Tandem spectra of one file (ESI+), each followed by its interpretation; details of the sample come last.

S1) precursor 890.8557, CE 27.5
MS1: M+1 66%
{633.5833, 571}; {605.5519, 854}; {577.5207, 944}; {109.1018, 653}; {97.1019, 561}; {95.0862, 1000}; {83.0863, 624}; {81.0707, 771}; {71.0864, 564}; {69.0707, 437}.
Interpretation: The ion is C57H112NO5+. Another ion of the same compound would help confirm this. Eluted at 24.8 min.
Assigned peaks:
- 69.0707: C5H9+
- 71.0864: C5H11+
- 81.0707: C6H9+
- 83.0863: C6H11+
- 95.0862: C7H11+
- 97.1019: C7H13+
- 109.1018: C8H13+
- 577.5207: C37H69O4+
- 605.5519: C39H73O4+
- 633.5833: C41H77O4+

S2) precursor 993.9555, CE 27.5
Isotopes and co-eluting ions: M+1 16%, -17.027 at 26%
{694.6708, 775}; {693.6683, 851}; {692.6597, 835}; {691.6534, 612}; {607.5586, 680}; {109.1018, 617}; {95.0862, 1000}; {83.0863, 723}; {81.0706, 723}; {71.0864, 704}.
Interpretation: The ion is C62H125N2O6+. Another ion of the same compound would help confirm this. Eluted at 26.4 min.
Assigned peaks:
- 71.0864: C5H11+
- 81.0706: C6H9+
- 83.0863: C6H11+
- 95.0862: C7H11+
- 109.1018: C8H13+
- 692.6597: C44H86NO4+

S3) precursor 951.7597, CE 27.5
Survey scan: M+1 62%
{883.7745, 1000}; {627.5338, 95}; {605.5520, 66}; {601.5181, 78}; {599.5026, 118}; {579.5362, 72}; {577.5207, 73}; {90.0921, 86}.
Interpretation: Unassigned. Eluted at 23.2 min.

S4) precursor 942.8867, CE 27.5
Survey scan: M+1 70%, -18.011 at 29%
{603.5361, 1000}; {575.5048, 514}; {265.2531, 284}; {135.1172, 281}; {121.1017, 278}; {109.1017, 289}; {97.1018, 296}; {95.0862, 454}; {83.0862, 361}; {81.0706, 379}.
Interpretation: The ion is C61H116NO5+. Another ion of the same compound would help confirm this. Eluted at 24.3 min.
Assigned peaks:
- 81.0706: C6H9+
- 83.0862: C6H11+
- 95.0862: C7H11+
- 97.1018: C7H13+
- 109.1017: C8H13+
- 575.5048: C37H67O4+
- 603.5361: C39H71O4+

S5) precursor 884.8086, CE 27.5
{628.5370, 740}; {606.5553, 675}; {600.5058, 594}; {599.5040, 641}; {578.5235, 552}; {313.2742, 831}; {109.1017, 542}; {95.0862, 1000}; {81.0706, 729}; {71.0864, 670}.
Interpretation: The ion is C57H106NO5+. Another ion of the same compound would help confirm this. Eluted at 22.7 min.
Assigned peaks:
- 71.0864: C5H11+
- 81.0706: C6H9+
- 95.0862: C7H11+
- 109.1017: C8H13+

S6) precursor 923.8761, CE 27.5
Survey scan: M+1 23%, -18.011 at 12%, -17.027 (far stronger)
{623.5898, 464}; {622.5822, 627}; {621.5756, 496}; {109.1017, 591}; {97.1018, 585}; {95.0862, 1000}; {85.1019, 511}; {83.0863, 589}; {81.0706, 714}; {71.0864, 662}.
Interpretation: The ion is C57H115N2O6+. Another ion of the same compound would help confirm this. Eluted at 24.3 min.
Assigned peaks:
- 71.0864: C5H11+
- 81.0706: C6H9+
- 83.0863: C6H11+
- 85.1019: C6H13+
- 95.0862: C7H11+
- 97.1018: C7H13+
- 109.1017: C8H13+
- 622.5822: C39H76NO4+

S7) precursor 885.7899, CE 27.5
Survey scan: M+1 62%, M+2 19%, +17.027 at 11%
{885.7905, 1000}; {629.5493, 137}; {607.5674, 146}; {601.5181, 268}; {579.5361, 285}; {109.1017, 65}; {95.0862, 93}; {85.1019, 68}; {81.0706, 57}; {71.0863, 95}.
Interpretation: Ion formula probably C55H106NaO6+. Eluted at 24.2 min.
Assigned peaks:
- 71.0863: C5H11+
- 81.0706: C6H9+
- 85.1019: C6H13+
- 95.0862: C7H11+
- 109.1017: C8H13+
- 601.5181: C37H70NaO4+
- 607.5674: C37H76NaO4+
- 885.7905: C55H106NaO6+ precursor

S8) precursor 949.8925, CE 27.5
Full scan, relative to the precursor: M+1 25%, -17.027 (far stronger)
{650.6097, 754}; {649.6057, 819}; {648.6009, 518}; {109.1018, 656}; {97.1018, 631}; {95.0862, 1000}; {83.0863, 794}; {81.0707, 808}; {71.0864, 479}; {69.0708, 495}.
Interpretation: The ion is C59H117N2O6+. Another ion of the same compound would help confirm this. Eluted at 24.0 min.
Assigned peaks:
- 69.0708: C5H9+
- 71.0864: C5H11+
- 81.0707: C6H9+
- 83.0863: C6H11+
- 95.0862: C7H11+
- 97.1018: C7H13+
- 109.1018: C8H13+
- 650.6097: C41H80NO4+

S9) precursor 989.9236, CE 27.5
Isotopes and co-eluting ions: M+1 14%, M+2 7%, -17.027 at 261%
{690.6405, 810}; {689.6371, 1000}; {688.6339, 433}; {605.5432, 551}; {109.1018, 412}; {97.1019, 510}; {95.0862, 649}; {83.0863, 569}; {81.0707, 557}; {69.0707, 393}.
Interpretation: The ion is C62H121N2O6+. Another ion of the same compound would help confirm this. Eluted at 24.1 min.
Assigned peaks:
- 69.0707: C5H9+
- 81.0707: C6H9+
- 83.0863: C6H11+
- 95.0862: C7H11+
- 97.1019: C7H13+
- 109.1018: C8H13+
- 689.6371: C44H83NO4+•

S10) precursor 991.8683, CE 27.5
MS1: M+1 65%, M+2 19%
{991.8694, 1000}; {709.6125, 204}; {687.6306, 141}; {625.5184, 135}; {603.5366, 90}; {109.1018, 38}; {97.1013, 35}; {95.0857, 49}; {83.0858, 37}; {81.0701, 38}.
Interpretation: Ion formula probably C63H116NaO6+. Eluted at 24.1 min.
Assigned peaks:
- 81.0701: C6H9+
- 83.0858: C6H11+
- 95.0857: C7H11+
- 97.1013: C7H13+
- 109.1018: C8H13+
- 625.5184: C39H70NaO4+
- 709.6125: C45H82NaO4+
- 991.8694: C63H116NaO6+ precursor

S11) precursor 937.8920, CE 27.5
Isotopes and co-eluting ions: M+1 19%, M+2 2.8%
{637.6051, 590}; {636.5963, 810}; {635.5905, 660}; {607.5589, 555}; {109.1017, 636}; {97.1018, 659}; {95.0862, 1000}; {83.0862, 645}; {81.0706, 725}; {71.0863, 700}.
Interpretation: The ion is C58H117N2O6+. Another ion of the same compound would help confirm this. Eluted at 24.8 min.
Assigned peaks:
- 71.0863: C5H11+
- 81.0706: C6H9+
- 83.0862: C6H11+
- 95.0862: C7H11+
- 97.1018: C7H13+
- 109.1017: C8H13+
- 636.5963: C40H78NO4+

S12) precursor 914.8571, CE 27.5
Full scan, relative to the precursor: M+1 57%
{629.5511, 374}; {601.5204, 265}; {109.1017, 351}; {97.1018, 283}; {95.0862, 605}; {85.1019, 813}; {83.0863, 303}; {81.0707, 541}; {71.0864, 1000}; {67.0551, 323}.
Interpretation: The ion is C59H112NO5+. Another ion of the same compound would help confirm this. Eluted at 23.7 min.
Assigned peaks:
- 67.0551: C5H7+
- 71.0864: C5H11+
- 81.0707: C6H9+
- 83.0863: C6H11+
- 85.1019: C6H13+
- 95.0862: C7H11+
- 97.1018: C7H13+
- 109.1017: C8H13+

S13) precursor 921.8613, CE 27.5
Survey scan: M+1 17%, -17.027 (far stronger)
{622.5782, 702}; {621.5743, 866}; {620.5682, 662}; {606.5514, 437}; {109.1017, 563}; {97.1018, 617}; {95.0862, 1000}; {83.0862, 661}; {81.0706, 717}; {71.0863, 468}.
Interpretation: The ion is C57H113N2O6+. Another ion of the same compound would help confirm this. Eluted at 23.3 min.
Assigned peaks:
- 71.0863: C5H11+
- 81.0706: C6H9+
- 83.0862: C6H11+
- 95.0862: C7H11+
- 97.1018: C7H13+
- 109.1017: C8H13+

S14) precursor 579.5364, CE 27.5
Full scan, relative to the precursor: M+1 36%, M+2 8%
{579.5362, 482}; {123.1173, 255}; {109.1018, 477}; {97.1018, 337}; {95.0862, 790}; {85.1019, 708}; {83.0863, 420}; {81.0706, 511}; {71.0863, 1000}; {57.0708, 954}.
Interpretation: The ion is C37H71O4+. Likely class: Glycerolipids. Eluted at 24.2 min.
Assigned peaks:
- 57.0708: C4H9+
- 71.0863: C5H11+
- 81.0706: C6H9+
- 83.0863: C6H11+
- 85.1019: C6H13+
- 95.0862: C7H11+
- 97.1018: C7H13+
- 109.1018: C8H13+
- 579.5362: C37H71O4+ precursor

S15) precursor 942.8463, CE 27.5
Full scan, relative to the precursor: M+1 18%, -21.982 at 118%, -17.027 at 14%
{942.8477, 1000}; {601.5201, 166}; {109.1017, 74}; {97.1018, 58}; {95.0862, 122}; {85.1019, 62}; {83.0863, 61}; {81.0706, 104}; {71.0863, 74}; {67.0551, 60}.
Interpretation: The ion is C58H113NNaO6+. Another ion of the same compound would help confirm this. Eluted at 24.7 min.
Assigned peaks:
- 67.0551: C5H7+
- 71.0863: C5H11+
- 81.0706: C6H9+
- 83.0863: C6H11+
- 85.1019: C6H13+
- 95.0862: C7H11+
- 97.1018: C7H13+
- 109.1017: C8H13+
- 601.5201: C37H70NaO4+
- 942.8477: C58H113NNaO6+ precursor

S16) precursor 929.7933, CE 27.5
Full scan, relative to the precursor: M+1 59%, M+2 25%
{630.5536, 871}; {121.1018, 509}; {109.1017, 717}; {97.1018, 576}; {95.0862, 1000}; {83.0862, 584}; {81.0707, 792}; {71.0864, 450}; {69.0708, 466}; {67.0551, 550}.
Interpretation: Ion formula probably C57H110KO6+. Eluted at 25.2 min.
Assigned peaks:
- 67.0551: C5H7+
- 69.0708: C5H9+
- 71.0864: C5H11+
- 81.0707: C6H9+
- 83.0862: C6H11+
- 95.0862: C7H11+
- 97.1018: C7H13+
- 109.1017: C8H13+

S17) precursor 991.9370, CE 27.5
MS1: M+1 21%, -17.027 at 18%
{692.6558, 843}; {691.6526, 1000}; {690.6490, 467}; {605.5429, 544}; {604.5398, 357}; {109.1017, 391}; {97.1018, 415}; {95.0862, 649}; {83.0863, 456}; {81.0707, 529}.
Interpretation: The ion is C62H123N2O6+. Another ion of the same compound would help confirm this. Eluted at 25.4 min.
Assigned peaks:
- 81.0707: C6H9+
- 83.0863: C6H11+
- 95.0862: C7H11+
- 97.1018: C7H13+
- 109.1017: C8H13+
- 605.5429: C38H71NO4+•

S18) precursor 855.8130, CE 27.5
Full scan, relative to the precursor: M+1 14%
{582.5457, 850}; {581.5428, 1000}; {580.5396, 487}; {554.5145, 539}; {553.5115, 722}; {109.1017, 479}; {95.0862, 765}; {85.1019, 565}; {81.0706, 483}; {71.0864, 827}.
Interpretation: The ion is C52H107N2O6+. Another ion of the same compound would help confirm this. Eluted at 23.2 min.
Assigned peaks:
- 71.0864: C5H11+
- 81.0706: C6H9+
- 85.1019: C6H13+
- 95.0862: C7H11+
- 109.1017: C8H13+

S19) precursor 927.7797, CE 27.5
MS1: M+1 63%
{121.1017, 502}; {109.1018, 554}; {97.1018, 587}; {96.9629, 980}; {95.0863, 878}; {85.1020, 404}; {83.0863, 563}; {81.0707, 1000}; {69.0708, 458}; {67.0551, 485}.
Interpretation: Ion formula probably C57H108KO6+. Eluted at 24.1 min.
Assigned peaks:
- 67.0551: C5H7+
- 69.0708: C5H9+
- 81.0707: C6H9+
- 83.0863: C6H11+
- 85.1020: C6H13+
- 95.0863: C7H11+
- 97.1018: C7H13+
- 109.1018: C8H13+

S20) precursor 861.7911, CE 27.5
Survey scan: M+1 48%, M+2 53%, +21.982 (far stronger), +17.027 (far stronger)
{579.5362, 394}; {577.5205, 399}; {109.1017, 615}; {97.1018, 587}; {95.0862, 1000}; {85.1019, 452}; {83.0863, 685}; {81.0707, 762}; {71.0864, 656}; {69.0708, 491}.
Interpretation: Likely formula C55H104O6 ([M+H]+, ion C55H105O6+). Eluted at 22.8 min.
Assigned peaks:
- 69.0708: C5H9+
- 71.0864: C5H11+
- 81.0707: C6H9+
- 83.0863: C6H11+
- 85.1019: C6H13+
- 95.0862: C7H11+
- 97.1018: C7H13+
- 109.1017: C8H13+
- 577.5205: C37H69O4+
- 579.5362: C37H71O4+

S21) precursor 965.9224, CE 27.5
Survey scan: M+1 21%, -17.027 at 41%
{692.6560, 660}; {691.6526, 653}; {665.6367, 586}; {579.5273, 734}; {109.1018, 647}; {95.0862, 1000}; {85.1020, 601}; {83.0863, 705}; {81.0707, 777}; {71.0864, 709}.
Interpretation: The ion is C60H121N2O6+. Another ion of the same compound would help confirm this. Eluted at 25.5 min.
Assigned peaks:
- 71.0864: C5H11+
- 81.0707: C6H9+
- 83.0863: C6H11+
- 85.1020: C6H13+
- 95.0862: C7H11+
- 109.1018: C8H13+

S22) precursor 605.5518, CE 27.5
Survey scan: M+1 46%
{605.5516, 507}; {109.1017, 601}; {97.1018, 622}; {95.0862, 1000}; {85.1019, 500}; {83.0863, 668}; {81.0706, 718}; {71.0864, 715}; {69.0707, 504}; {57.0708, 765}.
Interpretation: Likely formula C39H74O5 ([M+H-H2O]+, ion C39H73O4+). Eluted at 24.0 min.
Assigned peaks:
- 57.0708: C4H9+
- 69.0707: C5H9+
- 71.0864: C5H11+
- 81.0706: C6H9+
- 83.0863: C6H11+
- 85.1019: C6H13+
- 95.0862: C7H11+
- 97.1018: C7H13+
- 109.1017: C8H13+
- 605.5516: C39H73O4+ precursor

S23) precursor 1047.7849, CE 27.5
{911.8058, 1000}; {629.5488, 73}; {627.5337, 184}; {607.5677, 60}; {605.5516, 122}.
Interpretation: Unknown. Eluted at 23.9 min.

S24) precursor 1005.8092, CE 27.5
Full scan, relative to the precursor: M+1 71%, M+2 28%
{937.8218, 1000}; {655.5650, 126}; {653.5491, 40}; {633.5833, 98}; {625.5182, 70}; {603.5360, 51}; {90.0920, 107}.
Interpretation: No confident match or formula. Eluted at 23.7 min.

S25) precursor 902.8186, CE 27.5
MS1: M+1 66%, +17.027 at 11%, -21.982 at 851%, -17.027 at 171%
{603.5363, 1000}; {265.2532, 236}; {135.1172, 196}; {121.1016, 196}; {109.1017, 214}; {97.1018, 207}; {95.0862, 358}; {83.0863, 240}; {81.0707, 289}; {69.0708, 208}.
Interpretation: Likely formula C57H104O6 ([M+NH4]+, ion C57H108NO6+). Eluted at 24.5 min.
Assigned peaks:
- 69.0708: C5H9+
- 81.0707: C6H9+
- 83.0863: C6H11+
- 95.0862: C7H11+
- 97.1018: C7H13+
- 109.1017: C8H13+
- 265.2532: C18H33O+
- 603.5363: C39H71O4+

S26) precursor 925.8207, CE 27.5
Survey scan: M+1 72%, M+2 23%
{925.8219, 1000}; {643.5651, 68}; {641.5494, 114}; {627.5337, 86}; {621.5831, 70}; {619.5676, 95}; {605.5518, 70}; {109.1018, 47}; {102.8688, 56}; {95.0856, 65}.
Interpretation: Ion formula probably C58H110NaO6+. Eluted at 24.4 min.
Assigned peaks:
- 95.0856: C7H11+
- 109.1018: C8H13+
- 641.5494: C40H74NaO4+
- 643.5651: C40H76NaO4+
- 925.8219: C58H110NaO6+ precursor

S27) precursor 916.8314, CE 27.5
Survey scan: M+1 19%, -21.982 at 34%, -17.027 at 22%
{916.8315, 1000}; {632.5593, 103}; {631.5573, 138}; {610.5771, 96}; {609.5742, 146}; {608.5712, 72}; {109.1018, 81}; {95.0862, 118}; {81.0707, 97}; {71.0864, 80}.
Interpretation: The ion is C56H111NNaO6+. Another ion of the same compound would help confirm this. Eluted at 25.1 min.
Assigned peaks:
- 71.0864: C5H11+
- 81.0707: C6H9+
- 95.0862: C7H11+
- 109.1018: C8H13+
- 916.8315: C56H111NNaO6+ precursor

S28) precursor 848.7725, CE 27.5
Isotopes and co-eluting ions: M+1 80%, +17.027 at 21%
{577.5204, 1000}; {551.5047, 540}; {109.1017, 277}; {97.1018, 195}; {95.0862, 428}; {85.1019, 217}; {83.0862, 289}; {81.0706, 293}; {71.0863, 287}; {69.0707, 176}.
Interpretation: Likely formula C53H98O6 ([M+NH4]+, ion C53H102NO6+). Eluted at 23.0 min.
Assigned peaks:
- 69.0707: C5H9+
- 71.0863: C5H11+
- 81.0706: C6H9+
- 83.0862: C6H11+
- 85.1019: C6H13+
- 95.0862: C7H11+
- 97.1018: C7H13+
- 109.1017: C8H13+
- 551.5047: C35H67O4+
- 577.5204: C37H69O4+

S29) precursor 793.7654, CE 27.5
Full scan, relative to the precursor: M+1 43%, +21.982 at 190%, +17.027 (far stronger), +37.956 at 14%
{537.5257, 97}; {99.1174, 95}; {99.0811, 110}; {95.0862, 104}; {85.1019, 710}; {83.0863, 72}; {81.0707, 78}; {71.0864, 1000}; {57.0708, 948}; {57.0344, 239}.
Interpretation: Likely formula C51H100O5 ([M+H]+, ion C51H101O5+). Likely class: Glycerolipids. Eluted at 23.6 min.
Assigned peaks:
- 57.0344: C3H5O+
- 57.0708: C4H9+
- 71.0864: C5H11+
- 81.0707: C6H9+
- 83.0863: C6H11+
- 85.1019: C6H13+
- 95.0862: C7H11+
- 99.0811: C6H11O+
- 99.1174: C7H15+
- 537.5257: C35H69O3+

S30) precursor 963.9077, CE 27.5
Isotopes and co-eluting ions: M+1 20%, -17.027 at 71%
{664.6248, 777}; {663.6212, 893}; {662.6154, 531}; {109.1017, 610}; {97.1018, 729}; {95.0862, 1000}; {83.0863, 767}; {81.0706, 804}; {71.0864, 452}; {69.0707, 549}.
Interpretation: The ion is C60H119N2O6+. Another ion of the same compound would help confirm this. Eluted at 24.5 min.
Assigned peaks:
- 69.0707: C5H9+
- 71.0864: C5H11+
- 81.0706: C6H9+
- 83.0863: C6H11+
- 95.0862: C7H11+
- 97.1018: C7H13+
- 109.1017: C8H13+

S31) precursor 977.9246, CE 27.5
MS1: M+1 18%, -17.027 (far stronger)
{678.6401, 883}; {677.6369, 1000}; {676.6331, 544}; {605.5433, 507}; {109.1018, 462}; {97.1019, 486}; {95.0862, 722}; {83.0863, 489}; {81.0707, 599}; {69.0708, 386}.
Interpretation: The ion is C61H121N2O6+. Another ion of the same compound would help confirm this. Eluted at 24.9 min.
Assigned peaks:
- 69.0708: C5H9+
- 81.0707: C6H9+
- 83.0863: C6H11+
- 95.0862: C7H11+
- 97.1019: C7H13+
- 109.1018: C8H13+

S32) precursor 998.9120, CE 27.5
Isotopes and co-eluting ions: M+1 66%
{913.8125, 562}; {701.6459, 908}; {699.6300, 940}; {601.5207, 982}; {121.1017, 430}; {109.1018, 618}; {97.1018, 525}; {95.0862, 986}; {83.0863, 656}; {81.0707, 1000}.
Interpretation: The ion is C64H120NO6+. Eluted at 23.8 min.
Assigned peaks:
- 81.0707: C6H9+
- 83.0863: C6H11+
- 95.0862: C7H11+
- 97.1018: C7H13+
- 109.1018: C8H13+
- 601.5207: C39H69O4+
- 701.6459: C46H85O4+
- 913.8125: C58H107NO6+•

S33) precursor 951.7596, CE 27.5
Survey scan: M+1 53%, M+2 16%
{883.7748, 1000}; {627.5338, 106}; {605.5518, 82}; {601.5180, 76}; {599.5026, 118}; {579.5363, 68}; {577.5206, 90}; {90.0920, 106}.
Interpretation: Unassigned. Eluted at 23.0 min.

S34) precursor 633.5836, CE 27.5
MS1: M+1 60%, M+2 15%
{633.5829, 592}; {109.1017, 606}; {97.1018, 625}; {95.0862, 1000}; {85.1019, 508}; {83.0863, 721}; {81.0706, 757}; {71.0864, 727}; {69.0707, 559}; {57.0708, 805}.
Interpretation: Ion formula probably C41H77O4+. Eluted at 23.6 min.
Assigned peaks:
- 57.0708: C4H9+
- 69.0707: C5H9+
- 71.0864: C5H11+
- 81.0706: C6H9+
- 83.0863: C6H11+
- 85.1019: C6H13+
- 95.0862: C7H11+
- 97.1018: C7H13+
- 109.1017: C8H13+
- 633.5829: C41H77O4+ precursor

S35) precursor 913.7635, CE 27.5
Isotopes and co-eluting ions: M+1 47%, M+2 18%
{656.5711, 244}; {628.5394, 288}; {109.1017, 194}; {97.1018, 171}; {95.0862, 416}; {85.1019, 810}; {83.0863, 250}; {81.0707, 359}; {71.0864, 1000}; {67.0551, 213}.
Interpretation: Ion formula probably C56H106KO6+. Eluted at 23.4 min.
Assigned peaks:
- 67.0551: C5H7+
- 71.0864: C5H11+
- 81.0707: C6H9+
- 83.0863: C6H11+
- 85.1019: C6H13+
- 95.0862: C7H11+
- 97.1018: C7H13+
- 109.1017: C8H13+

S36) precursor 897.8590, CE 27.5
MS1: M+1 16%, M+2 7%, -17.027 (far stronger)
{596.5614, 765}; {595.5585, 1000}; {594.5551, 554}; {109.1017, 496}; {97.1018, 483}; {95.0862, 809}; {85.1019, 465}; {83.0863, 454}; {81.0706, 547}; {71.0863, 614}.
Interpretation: The ion is C55H113N2O6+. Another ion of the same compound would help confirm this. Eluted at 24.3 min.
Assigned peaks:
- 71.0863: C5H11+
- 81.0706: C6H9+
- 83.0863: C6H11+
- 85.1019: C6H13+
- 95.0862: C7H11+
- 97.1018: C7H13+
- 109.1017: C8H13+

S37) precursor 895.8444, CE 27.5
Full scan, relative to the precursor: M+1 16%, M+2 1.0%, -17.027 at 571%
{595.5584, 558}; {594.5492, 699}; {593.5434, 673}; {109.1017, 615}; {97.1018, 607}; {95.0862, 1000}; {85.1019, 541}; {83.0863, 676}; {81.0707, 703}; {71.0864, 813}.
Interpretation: The ion is C55H111N2O6+. Another ion of the same compound would help confirm this. Eluted at 23.4 min.
Assigned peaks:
- 71.0864: C5H11+
- 81.0707: C6H9+
- 83.0863: C6H11+
- 85.1019: C6H13+
- 95.0862: C7H11+
- 97.1018: C7H13+
- 109.1017: C8H13+
- 594.5492: C37H72NO4+

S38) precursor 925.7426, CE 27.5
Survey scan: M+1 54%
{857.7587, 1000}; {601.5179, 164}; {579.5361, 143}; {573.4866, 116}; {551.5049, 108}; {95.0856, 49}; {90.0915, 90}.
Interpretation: Unassigned. Eluted at 23.1 min.

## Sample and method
Species: Homo sapiens
Mass spectrometer: Thermo Q Exactive Orbitrap
Sample metadata: clinical group: healthy; material: adipose tissue; extract: hexane phase (neutral lipids); sample source: Abdominal WAT; chromatography: Reversed phase; Thermo Accucore C18 (150 x 2.1mm,2.6um); extraction phase: HEX
Project: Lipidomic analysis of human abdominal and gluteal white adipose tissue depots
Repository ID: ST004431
